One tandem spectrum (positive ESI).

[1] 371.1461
56.003   2 / 125.021   14 "C4H6NaO3+" / 191.119   2 / 216.231   9 / 269.115   38 "C15H18NaO3+" / 304.269   2
324.982   2 / 371.146   100 "precursor"
Call: The ion is C19H24NaO6+. tR 3.6 min.

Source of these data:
Preparation in this study: LC-accurate mass MS/MS in positive ESI mode with a PFP column; mixtures of compound standards.
Sample metadata: run type: standard; material: mixture of reference compounds (metabolites and exposome chemicals); method: positive ESI, PFP column
Title: 2022 CASMI Contest - Raw Data
Keywords: CASMI Metabolomics
MassIVE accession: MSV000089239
